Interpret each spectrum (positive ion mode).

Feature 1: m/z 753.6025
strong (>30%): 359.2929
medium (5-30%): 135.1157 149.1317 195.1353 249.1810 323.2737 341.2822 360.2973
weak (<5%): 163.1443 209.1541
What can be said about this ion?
Assigned ions: 359.2929 C24H39O2+, 341.2822 C24H37O+. Composition C48H81O6+; not identified further. Eluted at 6.1 min.

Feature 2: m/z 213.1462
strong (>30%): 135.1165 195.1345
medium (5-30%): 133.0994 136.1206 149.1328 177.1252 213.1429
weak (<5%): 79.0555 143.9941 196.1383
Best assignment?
Ion C12H21O3+, likely [M+H]+ of C12H20O3; structure open. Eluted at 2.5 min.
Candidates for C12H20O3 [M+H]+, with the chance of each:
- cucurbic acid, CCC=CCC1C(O)CCC1CC(=O)O, p=0.49
- CCC=CCC1CCC(O)C1CC(=O)O, p=0.04
- CCCCCC12OC(=O)CC1CCC2O, p=0.03
- something else, p=0.44

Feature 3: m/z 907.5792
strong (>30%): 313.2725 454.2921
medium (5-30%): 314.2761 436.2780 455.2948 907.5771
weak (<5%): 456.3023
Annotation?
Composition C42H89N2O14P2+; not identified further. Eluted at 5.9 min.

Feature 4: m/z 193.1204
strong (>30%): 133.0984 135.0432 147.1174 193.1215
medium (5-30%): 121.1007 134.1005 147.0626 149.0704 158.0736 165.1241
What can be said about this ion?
Composition C12H17O2+; not identified further. Eluted at 2.4 min.
Candidates, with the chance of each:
- 2-methyl-8-oxatetracyclo[7.2.1.02,6.06,10]dodecan-7-one, CC12CCCC13C(=O)OC1CC2CC13 as [M+H]+, p=0.09
- 1,2,8-trimethyl-5-oxatetracyclo[4.4.0.02,8.03,7]decan-4-one, CC12CCC3(C)C4C1OC(=O)C4C23C as [M+H]+, p=0.04
- Vibralactone D, CC(C)=CCC12CC(COC1=O)CC2O as [M+H-H2O]+, p=0.04
- 2,6-dimethyl-4-oxatricyclo[5.2.2.02,6]undec-8-en-3-one, CC12COC(=O)C1(C)C1C=CC2CC1 as [M+H]+, p=0.03
- something else, p=0.80

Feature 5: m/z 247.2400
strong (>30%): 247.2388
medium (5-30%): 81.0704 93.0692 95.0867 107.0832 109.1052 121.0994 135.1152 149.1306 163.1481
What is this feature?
Fragment formulas: 163.1481 C12H19+, 135.1152 C10H15+, 121.0994 C9H13+, 95.0867 C7H11+. Composition C18H31+; not identified further. Eluted at 6.3 min.

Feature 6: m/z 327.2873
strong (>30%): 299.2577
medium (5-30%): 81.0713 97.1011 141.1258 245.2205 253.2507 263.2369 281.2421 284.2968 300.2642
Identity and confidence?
Main product ions: 299.2577 C18H35O3+, 253.2507 C17H33O+, 141.1258 C9H17O+. Ion C20H39O3+, likely [M+H]+ of C20H38O3; structure open. Eluted at 7.6 min.
Candidates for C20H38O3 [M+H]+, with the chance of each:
- ethyl 10-oxooctadecanoate, CCCCCCCCC(=O)CCCCCCCCC(=O)OCC, p=0.25
- something else, p=0.75

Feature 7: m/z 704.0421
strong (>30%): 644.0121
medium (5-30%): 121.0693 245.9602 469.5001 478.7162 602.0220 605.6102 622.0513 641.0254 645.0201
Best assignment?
C18H21F3N3O23+ fits the precursor and fragments; [M+H]+ of C18H20F3N3O23. Structure not assigned. Eluted at 1.7 min.

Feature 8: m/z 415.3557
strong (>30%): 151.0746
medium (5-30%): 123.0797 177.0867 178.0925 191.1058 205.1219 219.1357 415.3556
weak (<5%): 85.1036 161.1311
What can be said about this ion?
Composition C28H47O2+; not identified further. Eluted at 8.7 min.
Candidates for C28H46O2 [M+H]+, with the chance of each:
- CC(C)=CCCC(C)CCCC(C)CCCC1(C)CCc2cc(O)c(C)c(C)c2O1, p=0.14
- CC(C)=CCCC(C)CCCC(C)CCCC1(C)CCc2c(C)c(O)cc(C)c2O1, p=0.07
- something else, p=0.79

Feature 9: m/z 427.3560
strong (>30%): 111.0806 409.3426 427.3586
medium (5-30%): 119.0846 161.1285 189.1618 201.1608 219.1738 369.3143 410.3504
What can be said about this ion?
Ion formula probably C29H47O2+. Eluted at 5.9 min.

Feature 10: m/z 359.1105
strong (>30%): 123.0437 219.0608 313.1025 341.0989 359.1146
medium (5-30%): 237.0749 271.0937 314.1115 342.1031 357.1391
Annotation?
Composition C19H19O7+; not identified further. Eluted at 2.9 min.

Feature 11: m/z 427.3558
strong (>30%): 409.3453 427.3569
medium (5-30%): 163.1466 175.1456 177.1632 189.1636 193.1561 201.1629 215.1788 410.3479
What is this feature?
Composition C29H47O2+; not identified further. Eluted at 7.3 min.

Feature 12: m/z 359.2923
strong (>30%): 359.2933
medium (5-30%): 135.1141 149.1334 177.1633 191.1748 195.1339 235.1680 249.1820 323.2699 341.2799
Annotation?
Composition C24H39O2+; not identified further. Eluted at 6.0 min.

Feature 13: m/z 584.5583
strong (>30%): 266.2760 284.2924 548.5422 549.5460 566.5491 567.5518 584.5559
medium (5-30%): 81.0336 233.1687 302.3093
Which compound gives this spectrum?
Fragments: 566.5491 C36H72NO3+, 548.5422 C36H70NO2+, 284.2924 C18H38NO+, 81.0336 C5H5O+. Ion formula probably C36H74NO4+. Eluted at 8.9 min.

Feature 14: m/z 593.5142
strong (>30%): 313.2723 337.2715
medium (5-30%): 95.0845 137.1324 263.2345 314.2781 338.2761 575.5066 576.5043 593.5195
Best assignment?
Ion C37H69O5+, likely [M+H]+ of C37H68O5; structure open. Likely class: Glycerolipids. Eluted at 9.0 min.

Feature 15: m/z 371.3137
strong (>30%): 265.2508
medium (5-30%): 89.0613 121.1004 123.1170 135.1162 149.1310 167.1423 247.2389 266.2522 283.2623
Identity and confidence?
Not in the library, but it fragments like MG 18:1 offset by +14.0157 = +CH2. Formula C22H42O4, [M+H]+. Most simply one more CH2 (methylated form or homolog), position undetermined. The link is tentative. Eluted at 7.7 min.

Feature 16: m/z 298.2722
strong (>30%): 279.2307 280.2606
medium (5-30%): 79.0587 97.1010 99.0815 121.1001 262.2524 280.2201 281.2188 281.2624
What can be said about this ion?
Composition C18H36NO2+; not identified further. Eluted at 5.1 min.

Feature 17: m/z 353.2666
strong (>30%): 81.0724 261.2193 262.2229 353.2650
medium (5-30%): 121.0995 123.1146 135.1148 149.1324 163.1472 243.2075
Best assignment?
Ion C21H37O4+, likely [M+H]+ of C21H36O4; structure open. Eluted at 6.4 min.

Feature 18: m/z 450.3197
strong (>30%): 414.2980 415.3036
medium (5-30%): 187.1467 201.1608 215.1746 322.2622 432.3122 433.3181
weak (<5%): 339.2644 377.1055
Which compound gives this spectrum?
[M+H]+ of C26H43NO5. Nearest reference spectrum Glycoursodeoxycholic acid, CC(CCC(=O)NCC(=O)O)C1CCC2C3C(O)CC4CC(O)CCC4(C)C3CCC12C; the fit is partial, so an isomer is as likely. The isomer Glycohyodeoxycholic acid (CC(CCC(=O)NCC(=O)O)C1CCC2C3CC(O)C4CC(O)CCC4(C)C3CCC12C) fits about as well. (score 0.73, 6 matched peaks). Eluted at 4.7 min.

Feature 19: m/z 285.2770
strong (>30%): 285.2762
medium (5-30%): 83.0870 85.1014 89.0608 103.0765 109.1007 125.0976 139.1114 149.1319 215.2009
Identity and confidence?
Fragment formulas: 103.0765 C5H11O2+, 85.1014 C6H13+, 83.0870 C6H11+. Composition C18H37O2+; not identified further. Eluted at 8.0 min.

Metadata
Organism or sample type: Homo sapiens
Acquired on: impact
Run details: time: day 24; extract: ethanol-water (9:1); material: feces; method: C18 reverse phase, ESI positive, Maxis Impact HD; clinical group: healthy
Title: Malawi Legume Study
